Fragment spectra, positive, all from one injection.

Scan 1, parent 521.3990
129.103:33[C6H13N2O+] 130.087:28[C6H12NO2+] 147.115:39 203.152:11 215.177:9[C11H23N2O2+] 229.158:12 321.258:14 339.271:17 340.282:10 485.376:100[C30H49N2O3+ (2 H2O lost)] 486.382:39 503.388:75[C30H51N2O4+ (H2O lost)] 504.392:30 521.398:87[C30H53N2O5+ precursor]
-> Lys-DCA, CC(CCC(=O)NC(CCCCN)C(=O)O)C1CCC2C3CCC4CC(O)CCC4(C)C3CC(O)C12C or a close isomer (C30H52N2O5, [M+H]+). Likely class: Steroids and steroid derivatives. It comes off at 382 s.
Possible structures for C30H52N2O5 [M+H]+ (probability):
  Lys-DCA, CC(CCC(=O)NC(CCCCN)C(=O)O)C1CCC2C3CCC4CC(O)CCC4(C)C3CC(O)C12C: 0.14
  CC(CCC(=O)NCCCCC(N)C(=O)O)C1CCC2C3CCC4CC(O)CCC4(C)C3CC(O)C12C: 0.03
  none of these: 0.83

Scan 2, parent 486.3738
95.062:10 112.088:33[C5H10N3+] 113.092:4 159.120:4 161.128:4[C7H17N2O2+] 175.150:4 252.157:4 321.260:6[C24H33+] 450.350:57[C29H44N3O+ (2 H2O lost)] 451.354:21 452.364:6 468.362:81[C29H46N3O2+ (H2O lost)] 469.364:23 486.373:100[C29H48N3O3+ precursor]
-> Ion C29H48N3O3+, likely [M+H]+ of C29H47N3O3; structure open. Likely class: Steroids and steroid derivatives. It comes off at 390 s.
Possible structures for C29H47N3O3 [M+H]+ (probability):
  CC(CCC(=O)NCCc1cnc[nH]1)C1CCC2C3CC(O)C4CC(O)CCC4(C)C3CCC12C (in silico): 0.10
  none of these: 0.90

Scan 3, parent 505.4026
114.091:12[C6H12NO+] 121.098:5[C4H13N2O2+] 124.074:5 131.119:25[C6H15N2O+] 135.117:7[C10H15+] 211.144:5[C11H19N2O2+] 229.159:7[C16H21O+] 247.173:5 357.279:7[C24H37O2+] 487.393:58[C30H51N2O3+ (H2O lost)] 488.395:17 489.397:4 503.344:10 505.402:100[C30H53N2O4+ precursor]
-> Ion formula C30H53N2O4+; adduct and structure open. Likely class: Steroids and steroid derivatives. It comes off at 398 s.
Possible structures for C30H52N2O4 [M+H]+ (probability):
  N-epsilon-Lithocholyllysine, CC(CCC(=O)NCCCCC(N)C(=O)O)C1CCC2C3CCC4CC(O)CCC4(C)C3CCC12C: 0.05
  CC(=O)NCCCCNC(=O)CCC(C)C1CCC2C3CC(O)C4CC(O)CCC4(C)C3CCC12C (in silico): 0.04
  CC(CCC(=O)NCCCCCC(N)=O)C1CCC2C3C(O)CC4CC(O)CCC4(C)C3CCC12C: 0.04
  none of these: 0.87

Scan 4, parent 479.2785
123.056:82[C6H7N2O+] 146.062:33 160.074:16 174.090:17 188.109:17[C12H14NO+] 255.101:66 286.218:100[C19H28NO+] 287.222:21 304.231:17 330.208:68[C20H28NO3+] 347.234:31[C20H31N2O3+] 418.261:96[C24H36NO5+ (CH3NO2 lost)] 419.262:33 462.246:26
-> Ion formula C25H39N2O7+; adduct and structure open. It comes off at 402 s.

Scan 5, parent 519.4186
128.107:15[C7H14NO+] 135.118:4[C10H15+] 142.939:9 145.134:55[C7H17N2O+] 146.137:5 261.182:4[C12H25N2O4+] 290.190:7[C18H26O3+•] 357.281:3[C24H37O2+] 483.392:5 501.408:38[C31H53N2O3+ (H2O lost)] 502.409:10 503.414:6 517.401:4 519.420:100[C31H55N2O4+ precursor]
-> Ion C31H55N2O4+, likely [M+H]+ of C31H54N2O4; structure open. Likely class: Steroids and steroid derivatives. It comes off at 408 s.
Possible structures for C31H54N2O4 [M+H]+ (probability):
  CC(=O)NCCCCCNC(=O)CCC(C)C1CCC2C3CCC4CC(O)CCC4(C)C3CC(O)C12C (in silico): 0.12
  none of these: 0.88

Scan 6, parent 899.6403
304.194:6 321.256:4[C19H33N2O2+] 339.272:9 343.169:4[C24H23O2+] 371.253:4 414.303:100[C26H40NO3+] 415.307:31 416.307:8 432.314:26[C26H42NO4+] 433.317:6 449.308:4 450.324:21[C26H44NO5+] 451.322:11[C30H43O3+] 493.310:4
-> Ion formula C52H87N2O10+; adduct and structure open. Likely class: Steroids and steroid derivatives. It comes off at 444 s.
Possible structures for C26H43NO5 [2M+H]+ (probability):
  Glycoursodeoxycholic acid, CC(CCC(=O)NCC(=O)O)C1CCC2C3C(O)CC4CC(O)CCC4(C)C3CCC12C: 0.30
  glycodeoxycholic acid, CC(CCC(=O)NCC(=O)O)C1CCC2C3CCC4CC(O)CCC4(C)C3CC(O)C12C: 0.06
  Glycohyodeoxycholic acid, CC(CCC(=O)NCC(=O)O)C1CCC2C3CC(O)C4CC(O)CCC4(C)C3CCC12C: 0.05
  none of these: 0.59

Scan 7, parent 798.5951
309.261:26 337.254:14[C24H33O+] 355.267:52 356.270:16 373.277:98[C24H37O3+] 374.280:30 391.288:100[C24H39O4+] 392.291:29 401.256:15[C21H37O7+] 410.262:22[C30H34O+•] 410.764:10 413.270:48[C26H37O4+] 605.405:21[C35H57O8+] 605.905:17
-> Ion formula C48H80NO8+; adduct and structure open. This ion alone may not settle the call. It comes off at 472 s.

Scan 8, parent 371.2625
119.087:24[C9H11+] 133.101:23[C10H13+] 145.102:63[C11H13+] 147.118:100[C11H15+] 157.100:19 159.118:26[C12H15+] 161.134:18[C12H17+] 173.134:17[C13H17+] 185.134:17[C14H17+] 197.133:22[C15H17+] 199.149:38[C15H19+] 211.148:19[C16H19+] 213.167:27 325.254:36[C23H33O+ (CH2O2 lost)]
-> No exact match. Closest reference: 12-Ketolithocholic acid, CC(CCC(=O)O)C1CCC2C3CCC4CC(O)CCC4(C)C3CC(=O)C12C ([M+H-2H2O]+ 355.2632), shifted by +15.9949 (+O). Ion formula C24H35O3+. The scaffold is a hypothesis. It comes off at 477 s.

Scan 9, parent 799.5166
371.266:3 372.265:3 411.254:100 412.258:22 413.267:11[C24H38NaO4+] 414.270:3 429.272:2
-> Ion formula C48H72NaO8+; adduct and structure open. Likely class: Steroids and steroid derivatives. It comes off at 484 s.

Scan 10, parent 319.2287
107.087:38[C8H11+] 109.103:46[C8H13+] 119.085:44[C9H11+] 121.102:100[C9H13+] 133.102:42[C10H13+] 145.102:47[C11H13+] 147.116:67 149.133:51[C11H17+] 159.117:40[C12H15+] 161.135:52 191.145:40 255.211:88[C19H27+ (CH2O2 + H2O lost)] 273.223:83[C19H29O+ (CH2O2 lost)] 301.215:48
-> Ion C20H31O3+, likely [M+H]+ of C20H30O3; structure open. Likely class: Prenol lipids. It comes off at 488 s.
Possible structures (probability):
  Isosteviol, CC12CCC3C(CCC4C(C)(C(=O)O)CCCC34C)(CC1=O)C2 as [M+H]+: 0.23
  Steviol, C=C1CC23CCC4C(C)(C(=O)O)CCCC4(C)C2CCC1(O)C3 as [M+H]+: 0.12
  C=C1CCC2C(C)(C(=O)O)CCCC2(C)C1CCC(=CCO)CO as [M+H-H2O]+: 0.08
  none of these: 0.57

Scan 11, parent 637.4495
121.102:7[C9H13+] 147.118:5[C11H15+] 165.129:9 191.144:6[C13H19O+] 193.124:6[C12H17O2+] 255.212:29[C19H27+] 256.218:5 273.223:48[C19H29O+] 274.227:10 283.208:5[C20H27O+] 301.218:36[C20H29O2+] 302.221:6 319.229:100[C20H31O3+] 320.233:23
-> Ion formula C40H61O6+; adduct and structure open. It comes off at 491 s.

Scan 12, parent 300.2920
109.102:16[C8H13+] 147.117:15[C11H15+] 149.131:15 179.781:11 186.107:13 195.063:11 225.134:16 252.270:45[C17H34N+ (CH4O2 lost)] 253.278:24 264.271:67[C18H34N+ (2 H2O lost)] 265.268:19 282.281:100[C18H36NO+ (H2O lost)] 283.285:44 284.279:13
-> Ion formula C18H38NO2+; adduct and structure open. It comes off at 507 s.

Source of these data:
The study covers: Homo sapiens, Rattus norvegicus
MS platform: maXis
Preparation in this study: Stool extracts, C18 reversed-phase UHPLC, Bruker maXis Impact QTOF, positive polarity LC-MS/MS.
Material: stool
Method: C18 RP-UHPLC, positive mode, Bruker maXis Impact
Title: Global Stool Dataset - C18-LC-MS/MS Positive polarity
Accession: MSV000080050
